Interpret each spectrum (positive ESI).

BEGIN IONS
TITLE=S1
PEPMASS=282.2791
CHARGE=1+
65.9456 2
134.0962 18
135.1167 4
149.1328 6 C11H17+
154.0670 2
163.1482 4
170.0963 20
177.1634 5
191.1784 5
204.0647 13
210.1273 28
211.1301 3
225.1118 3
226.1586 44
226.2160 4
227.1621 7
247.2414 76 C18H31+ (H2O + NH3 lost)
256.9517 2
257.0471 3
265.2520 100 C18H33O+ (NH3 lost)
266.2564 3
267.1987 3
END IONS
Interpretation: Ion formula C18H36NO+; adduct and structure open. Elutes at 30.7 min.

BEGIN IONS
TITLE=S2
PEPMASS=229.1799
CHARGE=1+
55.9490 2
59.0492 1
67.0542 11 C5H7+
83.0606 2
95.0855 5 C7H11+
109.1012 75 C8H13+
111.0804 3
119.0855 12 C9H11+
125.0960 2
137.0961 20
155.1065 100 C9H15O2+ (C4H10O lost)
173.1171 61 C9H17O3+ (C4H8 lost)
174.9099 2
183.0766 5
186.9560 3
202.0289 2
204.0073 2
204.0914 10
204.1746 2
210.1686 3
211.1328 2
211.1683 2
END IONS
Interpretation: Ion C13H25O3+, likely [M+H]+ of C13H24O3; structure open. Elutes at 44.6 min.

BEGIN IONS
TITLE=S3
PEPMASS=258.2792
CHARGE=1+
60.0671 7
72.0975 1
77.8814 2
89.0416 2
90.8891 2
93.8572 2
94.0282 1
127.0198 2
136.0103 1
195.1224 2
204.0556 2
204.0691 11
204.1536 3
240.2681 100 C16H34N+ (H2O lost)
241.2714 16
258.2799 3 precursor
END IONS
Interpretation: Ion C16H36NO+, likely [M+H]+ of C16H35NO; structure open. Elutes at 20.4 min.

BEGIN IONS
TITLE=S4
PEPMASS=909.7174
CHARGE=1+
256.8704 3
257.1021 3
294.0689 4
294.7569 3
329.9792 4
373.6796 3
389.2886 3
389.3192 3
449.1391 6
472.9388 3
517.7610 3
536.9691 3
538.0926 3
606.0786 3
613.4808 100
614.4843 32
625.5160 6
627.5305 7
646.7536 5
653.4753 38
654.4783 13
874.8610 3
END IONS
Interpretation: Unknown. Elutes at 36.7 min.

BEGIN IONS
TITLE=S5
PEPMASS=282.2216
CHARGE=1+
78.0436 2
78.8842 1
115.8954 1
134.0963 100 C9H12N+
135.0995 8
170.0966 7 C12H12N+
170.9194 1
189.1210 2
196.1120 2
201.2583 3
203.9789 2
204.0633 9
210.1274 33 C15H16N+ (C5H12 lost)
211.1353 67 C15H17N+•
212.1383 11
225.1121 2
247.2410 4
251.7354 1
256.9840 3
257.0060 2
265.2516 4
282.2212 14 precursor
END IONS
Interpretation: Ion C20H28N+, likely [M+H]+ of C20H27N; structure open. Elutes at 31.1 min.
Candidates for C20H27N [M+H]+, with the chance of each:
N-phenyl-4-(2,4,4-trimethylpentan-2-yl)aniline, CC(C)(C)CC(C)(C)c1ccc(Nc2ccccc2)cc1 (0.32)
DBDPA, CC(C)(C)c1ccc(Nc2ccc(C(C)(C)C)cc2)cc1 (0.04)
other (0.64)

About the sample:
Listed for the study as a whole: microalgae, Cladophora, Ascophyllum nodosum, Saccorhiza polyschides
Mass spectrometer: LTQ Orbitrap
Material: microalgal culture extract
Strain: CCAP 66-41
Extract: ethyl acetate
Dataset: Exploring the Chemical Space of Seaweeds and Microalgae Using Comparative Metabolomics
